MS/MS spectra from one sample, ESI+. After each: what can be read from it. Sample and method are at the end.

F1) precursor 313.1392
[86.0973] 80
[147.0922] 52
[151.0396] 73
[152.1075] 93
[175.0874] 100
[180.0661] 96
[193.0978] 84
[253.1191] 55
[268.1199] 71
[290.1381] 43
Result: Ion formula probably C14H21N2O6+. Elutes at 8.4 min.
Peak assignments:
- 268.1199 = C13H18NO5+ loss of CH3NO
- 253.1191 = C12H17N2O4+ loss of C2H4O2
- 193.0978 = C10H13N2O2+
- 180.0661 = C9H10NO3+
- 175.0874 = C10H11N2O+
- 152.1075 = C9H14NO+
- 151.0396 = C8H7O3+
- 147.0922 = C9H11N2+
- 86.0973 = C5H12N+

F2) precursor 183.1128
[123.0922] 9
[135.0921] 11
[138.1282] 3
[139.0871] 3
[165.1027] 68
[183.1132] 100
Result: The ion is C9H15N2O2+. Elutes at 8.5 min.
Peak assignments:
- 183.1132 = precursor
- 165.1027 = C9H13N2O+ loss of H2O
- 139.0871 = C7H11N2O+ loss of C2H4O
- 135.0921 = C8H11N2+ loss of CH4O2
- 123.0922 = C7H11N2+ loss of C2H4O2

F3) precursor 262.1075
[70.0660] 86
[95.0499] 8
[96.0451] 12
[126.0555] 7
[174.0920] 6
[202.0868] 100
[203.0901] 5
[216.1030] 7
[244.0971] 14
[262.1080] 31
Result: The ion is C14H16NO4+. Elutes at 8.4 min.
Peak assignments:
- 262.1080 = precursor
- 244.0971 = C14H14NO3+ loss of H2O
- 216.1030 = C13H14NO2+ loss of CH2O2
- 202.0868 = C12H12NO2+ loss of C2H4O2
- 174.0920 = C11H12NO+ loss of C3H4O3
- 126.0555 = C6H8NO2+
- 96.0451 = C5H6NO+
- 95.0499 = C6H7O+
- 70.0660 = C4H8N+

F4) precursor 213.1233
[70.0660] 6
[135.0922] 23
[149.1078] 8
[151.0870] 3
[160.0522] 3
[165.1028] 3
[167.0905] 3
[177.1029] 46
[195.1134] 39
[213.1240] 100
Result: The ion is C10H17N2O3+. Class: Diazines. Elutes at 8.8 min.
Peak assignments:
- 213.1240 = precursor
- 195.1134 = C10H15N2O2+ loss of H2O
- 177.1029 = C10H13N2O+ loss of 2 H2O
- 165.1028 = C9H13N2O+ loss of CH4O2
- 151.0870 = C8H11N2O+ loss of C2H6O2
- 149.1078 = C9H13N2+ loss of CH2O2 + H2O
- 135.0922 = C8H11N2+ loss of C2H6O3
- 70.0660 = C4H8N+

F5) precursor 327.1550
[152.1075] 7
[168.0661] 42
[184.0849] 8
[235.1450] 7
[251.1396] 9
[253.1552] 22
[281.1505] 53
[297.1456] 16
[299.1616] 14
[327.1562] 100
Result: Ion C15H23N2O6+, likely [M+H]+ of C15H22N2O6; structure open. Class: Carboxylic acids and derivatives. Elutes at 8.7 min.
Peak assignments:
- 327.1562 = precursor
- 299.1616 = C14H23N2O5+ loss of CO
- 297.1456 = C14H21N2O5+ loss of CH2O
- 281.1505 = C14H21N2O4+ loss of CH2O2
- 253.1552 = C13H21N2O3+ loss of C2H2O3
- 251.1396 = C13H19N2O3+ loss of C2H4O3
- 235.1450 = C13H19N2O2+ loss of C2H4O4
- 184.0849 = C8H12N2O3+•
- 168.0661 = C8H10NO3+
- 152.1075 = C9H14NO+

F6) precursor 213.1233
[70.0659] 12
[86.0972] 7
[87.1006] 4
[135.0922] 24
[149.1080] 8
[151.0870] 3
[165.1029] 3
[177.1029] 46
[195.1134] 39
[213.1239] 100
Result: The ion is C10H17N2O3+. Class: Diazines. Elutes at 8.4 min.
Peak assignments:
- 213.1239 = precursor
- 195.1134 = C10H15N2O2+ loss of H2O
- 177.1029 = C10H13N2O+ loss of 2 H2O
- 165.1029 = C9H13N2O+ loss of CH4O2
- 151.0870 = C8H11N2O+ loss of C2H6O2
- 149.1080 = C9H13N2+ loss of CH2O2 + H2O
- 135.0922 = C8H11N2+ loss of C2H6O3
- 86.0972 = C5H12N+
- 70.0659 = C4H8N+

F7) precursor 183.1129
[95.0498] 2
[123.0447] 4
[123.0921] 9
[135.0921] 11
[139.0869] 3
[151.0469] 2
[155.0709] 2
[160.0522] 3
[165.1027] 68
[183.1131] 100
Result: The ion is C9H15N2O2+. Elutes at 8.9 min.
Peak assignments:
- 183.1131 = precursor
- 165.1027 = C9H13N2O+ loss of H2O
- 139.0869 = C7H11N2O+ loss of C2H4O
- 135.0921 = C8H11N2+ loss of CH4O2
- 123.0921 = C7H11N2+ loss of C2H4O2
- 123.0447 = C7H7O2+ loss of C2H8N2

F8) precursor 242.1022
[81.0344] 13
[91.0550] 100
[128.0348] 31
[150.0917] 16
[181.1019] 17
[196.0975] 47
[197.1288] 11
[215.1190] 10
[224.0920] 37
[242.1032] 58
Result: Ion C11H16NO5+, likely [M+H]+ of C11H15NO5; structure open. Elutes at 8.6 min.
Peak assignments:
- 242.1032 = precursor
- 224.0920 = C11H14NO4+ loss of H2O
- 196.0975 = C10H14NO3+ loss of CH2O2
- 150.0917 = C9H12NO+ loss of C2H4O4
- 128.0348 = C5H6NO3+
- 91.0550 = C7H7+
- 81.0344 = C5H5O+

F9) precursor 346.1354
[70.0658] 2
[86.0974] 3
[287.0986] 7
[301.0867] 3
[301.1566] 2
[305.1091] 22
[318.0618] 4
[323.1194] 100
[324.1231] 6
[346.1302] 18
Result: Not annotated. Elutes at 8.8 min.

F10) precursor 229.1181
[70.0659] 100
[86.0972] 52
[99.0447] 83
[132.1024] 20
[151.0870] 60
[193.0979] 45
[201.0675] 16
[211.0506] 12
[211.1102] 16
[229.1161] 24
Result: Ion C10H17N2O4+, likely [M+H]+ of C10H16N2O4; structure open. Elutes at 8.8 min.
Peak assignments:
- 193.0979 = C10H13N2O2+ loss of 2 H2O
- 151.0870 = C8H11N2O+ loss of C2H6O3
- 132.1024 = C6H14NO2+ loss of C4H3NO2
- 99.0447 = C5H7O2+
- 86.0972 = C5H12N+
- 70.0659 = C4H8N+

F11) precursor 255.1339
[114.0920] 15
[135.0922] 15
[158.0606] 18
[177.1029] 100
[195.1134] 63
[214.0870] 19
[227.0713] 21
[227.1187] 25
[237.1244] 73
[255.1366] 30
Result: Ion C12H19N2O4+, likely [M+H]+ of C12H18N2O4; structure open. Elutes at 8.8 min.
Peak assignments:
- 255.1366 = precursor
- 237.1244 = C12H17N2O3+ loss of H2O
- 195.1134 = C10H15N2O2+ loss of C2H4O2
- 177.1029 = C10H13N2O+ loss of C2H6O3
- 158.0606 = C10H8NO+ loss of C2H11NO3
- 135.0922 = C8H11N2+
- 114.0920 = C6H12NO+

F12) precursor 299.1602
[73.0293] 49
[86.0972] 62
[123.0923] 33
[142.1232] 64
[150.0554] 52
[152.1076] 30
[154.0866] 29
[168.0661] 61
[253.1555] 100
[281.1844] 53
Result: Ion C14H23N2O5+, likely [M+H]+ of C14H22N2O5; structure open. Elutes at 8.3 min.
Peak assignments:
- 253.1555 = C13H21N2O3+ loss of CH2O2
- 168.0661 = C8H10NO3+
- 154.0866 = C8H12NO2+
- 152.1076 = C9H14NO+
- 150.0554 = C8H8NO2+
- 142.1232 = C8H16NO+
- 123.0923 = C7H11N2+
- 86.0972 = C5H12N+
- 73.0293 = C3H5O2+

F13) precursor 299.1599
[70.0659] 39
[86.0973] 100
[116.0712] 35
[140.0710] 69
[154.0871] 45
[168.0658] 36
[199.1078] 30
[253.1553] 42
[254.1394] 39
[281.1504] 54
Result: The ion is C14H23N2O5+. Elutes at 8.7 min.
Peak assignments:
- 281.1504 = C14H21N2O4+ loss of H2O
- 254.1394 = C13H20NO4+ loss of CH3NO
- 253.1553 = C13H21N2O3+ loss of CH2O2
- 199.1078 = C9H15N2O3+
- 168.0658 = C8H10NO3+
- 154.0871 = C8H12NO2+
- 140.0710 = C7H10NO2+
- 116.0712 = C5H10NO2+
- 86.0973 = C5H12N+
- 70.0659 = C4H8N+

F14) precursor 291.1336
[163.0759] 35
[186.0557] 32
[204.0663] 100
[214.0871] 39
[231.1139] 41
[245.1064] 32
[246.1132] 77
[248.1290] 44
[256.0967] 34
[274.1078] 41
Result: The ion is C15H19N2O4+. Elutes at 8.4 min.
Peak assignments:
- 274.1078 = C15H16NO4+ loss of NH3
- 248.1290 = C14H18NO3+ loss of HNCO
- 246.1132 = C14H16NO3+ loss of CH3NO
- 245.1064 = C14H15NO3+•
- 231.1139 = C13H15N2O2+ loss of C2H4O2
- 214.0871 = C13H12NO2+ loss of C2H7NO2
- 204.0663 = C11H10NO3+ loss of C4H9NO
- 186.0557 = C11H8NO2+
- 163.0759 = C10H11O2+

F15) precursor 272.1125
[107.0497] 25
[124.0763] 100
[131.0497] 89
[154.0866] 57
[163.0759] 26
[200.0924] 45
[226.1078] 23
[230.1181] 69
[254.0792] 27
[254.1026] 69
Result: Ion C12H18NO6+, likely [M+H]+ of C12H17NO6; structure open. Elutes at 8.3 min.
Peak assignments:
- 254.1026 = C12H16NO5+ loss of H2O
- 254.0792 = C12H14O6+•
- 226.1078 = C11H16NO4+ loss of CH2O2
- 200.0924 = C9H14NO4+ loss of C3H4O2
- 163.0759 = C10H11O2+
- 154.0866 = C8H12NO2+
- 131.0497 = C9H7O+
- 124.0763 = C7H10NO+
- 107.0497 = C7H7O+

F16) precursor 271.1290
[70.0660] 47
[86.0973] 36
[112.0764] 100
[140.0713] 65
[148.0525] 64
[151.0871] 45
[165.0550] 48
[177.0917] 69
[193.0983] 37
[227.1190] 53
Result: Ion formula probably C12H19N2O5+. Elutes at 8.7 min.
Peak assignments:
- 193.0983 = C10H13N2O2+ loss of C2H6O3
- 177.0917 = C11H13O2+ loss of CH6N2O3
- 165.0550 = C9H9O3+
- 151.0871 = C8H11N2O+
- 148.0525 = C9H8O2+•
- 140.0713 = C7H10NO2+
- 112.0764 = C6H10NO+
- 86.0973 = C5H12N+
- 70.0660 = C4H8N+

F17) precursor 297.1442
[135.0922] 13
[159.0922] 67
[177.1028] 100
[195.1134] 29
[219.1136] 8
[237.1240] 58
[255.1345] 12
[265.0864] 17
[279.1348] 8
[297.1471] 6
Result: The ion is C14H21N2O5+. Elutes at 8.6 min.
Peak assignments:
- 297.1471 = precursor
- 279.1348 = C14H19N2O4+ loss of H2O
- 255.1345 = C12H19N2O4+ loss of C2H2O
- 237.1240 = C12H17N2O3+ loss of C2H4O2
- 219.1136 = C12H15N2O2+ loss of C2H6O3
- 195.1134 = C10H15N2O2+
- 177.1028 = C10H13N2O+
- 159.0922 = C10H11N2+
- 135.0922 = C8H11N2+

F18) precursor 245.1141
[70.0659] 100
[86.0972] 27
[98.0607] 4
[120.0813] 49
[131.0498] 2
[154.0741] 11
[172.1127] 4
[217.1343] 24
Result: The ion is C10H17N2O5+. Possibly formed in the source. Elutes at 8.5 min.
Peak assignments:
- 154.0741 = C7H10N2O2+•
- 120.0813 = C8H10N+
- 86.0972 = C5H12N+
- 70.0659 = C4H8N+

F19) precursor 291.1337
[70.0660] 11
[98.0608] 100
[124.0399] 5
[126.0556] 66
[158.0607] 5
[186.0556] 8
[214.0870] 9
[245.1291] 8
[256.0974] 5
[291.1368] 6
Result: Ion C15H19N2O4+, likely [M+H]+ of C15H18N2O4; structure open. Class: Carboxylic acids and derivatives. Elutes at 8.8 min.
Chance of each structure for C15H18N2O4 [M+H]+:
- 0.19 O=CN1CCCC1C(=O)NC(Cc1ccccc1)C(=O)O (in silico)
- 0.14 O=C(CN1CCCC1=O)NC(Cc1ccccc1)C(=O)O
- 0.67 something else
Peak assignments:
- 291.1368 = precursor
- 256.0974 = C15H14NO3+ loss of H2O + NH3
- 245.1291 = C14H17N2O2+ loss of CH2O2
- 214.0870 = C13H12NO2+ loss of C2H7NO2
- 186.0556 = C11H8NO2+
- 158.0607 = C10H8NO+
- 126.0556 = C6H8NO2+
- 124.0399 = C6H6NO2+
- 98.0608 = C5H8NO+
- 70.0660 = C4H8N+

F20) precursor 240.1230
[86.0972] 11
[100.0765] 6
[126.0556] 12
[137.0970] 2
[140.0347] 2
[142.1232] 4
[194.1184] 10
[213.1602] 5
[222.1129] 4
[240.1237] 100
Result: Ion C12H18NO4+, likely [M+H]+ of C12H17NO4; structure open. Class: Carboxylic acids and derivatives. Elutes at 8.7 min.
Peak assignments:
- 240.1237 = precursor
- 222.1129 = C12H16NO3+ loss of H2O
- 194.1184 = C11H16NO2+ loss of CH2O2
- 142.1232 = C8H16NO+ loss of C4H2O3
- 140.0347 = C6H6NO3+
- 137.0970 = C9H13O+
- 126.0556 = C6H8NO2+
- 100.0765 = C5H10NO+
- 86.0972 = C5H12N+

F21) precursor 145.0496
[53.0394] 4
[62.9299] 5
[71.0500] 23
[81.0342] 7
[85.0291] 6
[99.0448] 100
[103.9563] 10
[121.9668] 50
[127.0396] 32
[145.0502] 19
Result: The ion is C6H9O4+. Elutes at 8.5 min.
Peak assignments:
- 145.0502 = precursor
- 127.0396 = C6H7O3+ loss of H2O
- 99.0448 = C5H7O2+ loss of CH2O2
- 85.0291 = C4H5O2+ loss of C2H4O2
- 81.0342 = C5H5O+ loss of CH2O2 + H2O
- 71.0500 = C4H7O+ loss of C2H2O3

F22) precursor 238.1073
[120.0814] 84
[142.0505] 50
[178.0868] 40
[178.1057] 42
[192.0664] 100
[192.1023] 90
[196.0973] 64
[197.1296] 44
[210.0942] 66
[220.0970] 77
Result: The ion is C12H16NO4+. Elutes at 8.7 min.
Peak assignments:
- 220.0970 = C12H14NO3+ loss of H2O
- 196.0973 = C10H14NO3+ loss of C2H2O
- 192.1023 = C11H14NO2+ loss of CH2O2
- 192.0664 = C10H10NO3+ loss of C2H6O
- 178.0868 = C10H12NO2+ loss of C2H4O2
- 142.0505 = C6H8NO3+ loss of C6H8O
- 120.0814 = C8H10N+

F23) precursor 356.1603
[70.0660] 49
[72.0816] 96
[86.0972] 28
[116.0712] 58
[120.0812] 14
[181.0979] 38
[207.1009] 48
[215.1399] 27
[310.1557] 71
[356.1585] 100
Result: Unknown. Elutes at 8.4 min.

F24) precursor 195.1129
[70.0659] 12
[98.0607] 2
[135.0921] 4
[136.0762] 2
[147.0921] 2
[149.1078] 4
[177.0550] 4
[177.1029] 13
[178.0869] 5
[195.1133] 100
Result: The ion is C10H15N2O2+. Elutes at 8.6 min.
Peak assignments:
- 195.1133 = precursor
- 178.0869 = C10H12NO2+ loss of NH3
- 177.1029 = C10H13N2O+ loss of H2O
- 149.1078 = C9H13N2+ loss of CH2O2
- 147.0921 = C9H11N2+ loss of CH4O2
- 136.0762 = C8H10NO+ loss of C2H5NO
- 135.0921 = C8H11N2+ loss of C2H4O2
- 98.0607 = C5H8NO+ loss of C5H7NO
- 70.0659 = C4H8N+

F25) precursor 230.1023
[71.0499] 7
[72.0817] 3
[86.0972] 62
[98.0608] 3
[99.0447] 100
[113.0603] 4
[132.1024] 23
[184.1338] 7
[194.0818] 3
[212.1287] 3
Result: Ion C10H16NO5+, likely [M+H]+ of C10H15NO5; structure open. Elutes at 8.6 min.
Peak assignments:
- 132.1024 = C6H14NO2+ loss of C4H2O3
- 99.0447 = C5H7O2+
- 86.0972 = C5H12N+
- 71.0499 = C4H7O+

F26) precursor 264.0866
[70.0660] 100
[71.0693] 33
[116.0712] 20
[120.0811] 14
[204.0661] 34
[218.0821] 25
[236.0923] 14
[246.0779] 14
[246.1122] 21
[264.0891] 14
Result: The ion is C13H14NO5+. Elutes at 8.5 min.
Peak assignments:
- 264.0891 = precursor
- 246.0779 = C13H12NO4+ loss of H2O
- 236.0923 = C12H14NO4+ loss of CO
- 218.0821 = C12H12NO3+ loss of CH2O2
- 204.0661 = C11H10NO3+ loss of C2H4O2
- 120.0811 = C8H10N+
- 116.0712 = C5H10NO2+
- 70.0660 = C4H8N+

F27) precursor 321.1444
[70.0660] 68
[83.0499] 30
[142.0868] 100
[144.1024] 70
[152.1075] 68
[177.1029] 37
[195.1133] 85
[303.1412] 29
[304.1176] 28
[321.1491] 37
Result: Ion C16H21N2O5+, likely [M+H]+ of C16H20N2O5; structure open. Elutes at 8.6 min.
Peak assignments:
- 321.1491 = precursor
- 195.1133 = C10H15N2O2+
- 177.1029 = C10H13N2O+
- 152.1075 = C9H14NO+
- 144.1024 = C7H14NO2+
- 142.0868 = C7H12NO2+
- 83.0499 = C5H7O+
- 70.0660 = C4H8N+

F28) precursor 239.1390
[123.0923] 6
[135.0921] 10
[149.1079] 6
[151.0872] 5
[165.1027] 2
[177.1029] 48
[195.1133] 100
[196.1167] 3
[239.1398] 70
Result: Ion C12H19N2O3+, likely [M+H]+ of C12H18N2O3; structure open. Elutes at 8.3 min.
Peak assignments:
- 239.1398 = precursor
- 195.1133 = C10H15N2O2+ loss of C2H4O
- 177.1029 = C10H13N2O+ loss of C2H6O2
- 151.0872 = C8H11N2O+ loss of C4H8O2
- 149.1079 = C9H13N2+ loss of C3H6O3
- 135.0921 = C8H11N2+
- 123.0923 = C7H11N2+

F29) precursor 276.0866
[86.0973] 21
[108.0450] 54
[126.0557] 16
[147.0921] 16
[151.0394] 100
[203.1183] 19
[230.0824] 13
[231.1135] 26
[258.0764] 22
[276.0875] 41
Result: The ion is C14H14NO5+. Elutes at 8.5 min.
Peak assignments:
- 276.0875 = precursor
- 258.0764 = C14H12NO4+ loss of H2O
- 230.0824 = C13H12NO3+ loss of CH2O2
- 151.0394 = C8H7O3+
- 126.0557 = C6H8NO2+
- 108.0450 = C6H6NO+

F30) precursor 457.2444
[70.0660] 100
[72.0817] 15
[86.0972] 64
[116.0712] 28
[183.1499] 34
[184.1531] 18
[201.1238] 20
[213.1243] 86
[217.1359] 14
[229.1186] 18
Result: Ion C24H33N4O5+, likely [M+H]+ of C24H32N4O5; structure open. Class: Polypeptides. Elutes at 8.4 min.
Chance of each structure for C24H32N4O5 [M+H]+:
- 0.11 O=C(NC(Cc1ccccc1)C(=O)N1CCCC1C(=O)N1CCCC1C(=O)O)C1CCCN1 (in silico)
- 0.06 NC(Cc1ccccc1)C(=O)N1CCCC1C(=O)N1CCCC1C(=O)N1CCCC1C(=O)O (in silico)
- 0.83 something else
Peak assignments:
- 229.1186 = C10H17N2O4+
- 213.1243 = C10H17N2O3+
- 201.1238 = C9H17N2O3+
- 183.1499 = C10H19N2O+
- 116.0712 = C5H10NO2+
- 86.0972 = C5H12N+
- 72.0817 = C4H10N+
- 70.0660 = C4H8N+

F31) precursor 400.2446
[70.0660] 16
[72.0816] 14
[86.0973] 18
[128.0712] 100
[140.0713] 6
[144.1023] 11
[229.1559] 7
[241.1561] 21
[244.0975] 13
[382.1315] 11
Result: Ion C19H34N3O6+, likely [M+H]+ of C19H33N3O6; structure open. Elutes at 8.3 min.
Peak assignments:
- 241.1561 = C12H21N2O3+
- 229.1559 = C11H21N2O3+
- 144.1023 = C7H14NO2+
- 140.0713 = C7H10NO2+
- 128.0712 = C6H10NO2+
- 86.0973 = C5H12N+
- 72.0816 = C4H10N+
- 70.0660 = C4H8N+

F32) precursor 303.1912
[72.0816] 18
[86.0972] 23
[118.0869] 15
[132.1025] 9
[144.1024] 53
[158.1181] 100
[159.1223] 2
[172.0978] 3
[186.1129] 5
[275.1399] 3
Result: Ion C14H27N2O5+, likely [M+H]+ of C14H26N2O5; structure open. Elutes at 8.8 min.
Peak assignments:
- 186.1129 = C9H16NO3+
- 158.1181 = C8H16NO2+
- 144.1024 = C7H14NO2+
- 132.1025 = C6H14NO2+
- 118.0869 = C5H12NO2+
- 86.0972 = C5H12N+
- 72.0816 = C4H10N+

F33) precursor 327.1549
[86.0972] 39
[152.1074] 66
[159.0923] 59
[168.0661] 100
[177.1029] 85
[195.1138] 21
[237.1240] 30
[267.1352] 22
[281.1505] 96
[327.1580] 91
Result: Ion C15H23N2O6+, likely [M+H]+ of C15H22N2O6; structure open. Elutes at 8.3 min.
Peak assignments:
- 327.1580 = precursor
- 281.1505 = C14H21N2O4+ loss of CH2O2
- 267.1352 = C13H19N2O4+ loss of C2H4O2
- 237.1240 = C12H17N2O3+ loss of C3H6O3
- 195.1138 = C10H15N2O2+
- 177.1029 = C10H13N2O+
- 168.0661 = C8H10NO3+
- 159.0923 = C10H11N2+
- 152.1074 = C9H14NO+
- 86.0972 = C5H12N+

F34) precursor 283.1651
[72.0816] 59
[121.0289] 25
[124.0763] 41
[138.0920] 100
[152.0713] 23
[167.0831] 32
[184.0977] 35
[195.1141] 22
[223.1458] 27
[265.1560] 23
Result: The ion is C14H23N2O4+. Class: Carboxylic acids and derivatives. Elutes at 8.9 min.
Peak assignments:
- 265.1560 = C14H21N2O3+ loss of H2O
- 223.1458 = C12H19N2O2+ loss of C2H4O2
- 195.1141 = C10H15N2O2+ loss of C4H8O2
- 184.0977 = C9H14NO3+ loss of C5H9NO
- 167.0831 = C8H11N2O2+
- 152.0713 = C8H10NO2+
- 138.0920 = C8H12NO+
- 124.0763 = C7H10NO+
- 121.0289 = C7H5O2+
- 72.0816 = C4H10N+

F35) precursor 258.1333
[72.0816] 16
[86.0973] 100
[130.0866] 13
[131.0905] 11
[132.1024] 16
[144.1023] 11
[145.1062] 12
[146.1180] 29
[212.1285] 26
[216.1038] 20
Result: Ion C12H20NO5+, likely [M+H]+ of C12H19NO5; structure open. Class: Carboxylic acids and derivatives. Elutes at 8.7 min.
Peak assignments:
- 212.1285 = C11H18NO3+ loss of CH2O2
- 146.1180 = C7H16NO2+
- 144.1023 = C7H14NO2+
- 132.1024 = C6H14NO2+
- 130.0866 = C6H12NO2+
- 86.0973 = C5H12N+
- 72.0816 = C4H10N+

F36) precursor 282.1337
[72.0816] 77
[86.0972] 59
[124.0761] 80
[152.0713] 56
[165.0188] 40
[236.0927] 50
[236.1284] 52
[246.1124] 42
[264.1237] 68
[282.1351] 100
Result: Ion C14H20NO5+, likely [M+H]+ of C14H19NO5; structure open. Class: Carboxylic acids and derivatives. Elutes at 8.6 min.
Peak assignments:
- 282.1351 = precursor
- 264.1237 = C14H18NO4+ loss of H2O
- 236.1284 = C13H18NO3+ loss of CH2O2
- 236.0927 = C12H14NO4+ loss of C2H6O
- 165.0188 = C8H5O4+
- 152.0713 = C8H10NO2+
- 124.0761 = C7H10NO+
- 86.0972 = C5H12N+
- 72.0816 = C4H10N+

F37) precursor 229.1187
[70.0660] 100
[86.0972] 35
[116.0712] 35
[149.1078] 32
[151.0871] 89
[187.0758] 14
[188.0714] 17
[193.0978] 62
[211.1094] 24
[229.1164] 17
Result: The ion is C10H17N2O4+. Elutes at 8.3 min.
Peak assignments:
- 211.1094 = C10H15N2O3+ loss of H2O
- 193.0978 = C10H13N2O2+ loss of 2 H2O
- 151.0871 = C8H11N2O+ loss of C2H6O3
- 149.1078 = C9H13N2+ loss of CH4O4
- 116.0712 = C5H10NO2+
- 86.0972 = C5H12N+
- 70.0660 = C4H8N+

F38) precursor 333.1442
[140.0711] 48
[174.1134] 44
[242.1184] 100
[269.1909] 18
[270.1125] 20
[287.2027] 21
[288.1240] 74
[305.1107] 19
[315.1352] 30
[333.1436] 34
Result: Ion formula probably C17H21N2O5+. Elutes at 8.9 min.
Peak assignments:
- 333.1436 = precursor
- 315.1352 = C17H19N2O4+ loss of H2O
- 288.1240 = C16H18NO4+ loss of CH3NO
- 242.1184 = C15H16NO2+ loss of C2H5NO3
- 174.1134 = C8H16NO3+
- 140.0711 = C7H10NO2+

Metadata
Source given for the study: cereal vinegar sediment (food)
Instrument: Q Exactive HF-X
Study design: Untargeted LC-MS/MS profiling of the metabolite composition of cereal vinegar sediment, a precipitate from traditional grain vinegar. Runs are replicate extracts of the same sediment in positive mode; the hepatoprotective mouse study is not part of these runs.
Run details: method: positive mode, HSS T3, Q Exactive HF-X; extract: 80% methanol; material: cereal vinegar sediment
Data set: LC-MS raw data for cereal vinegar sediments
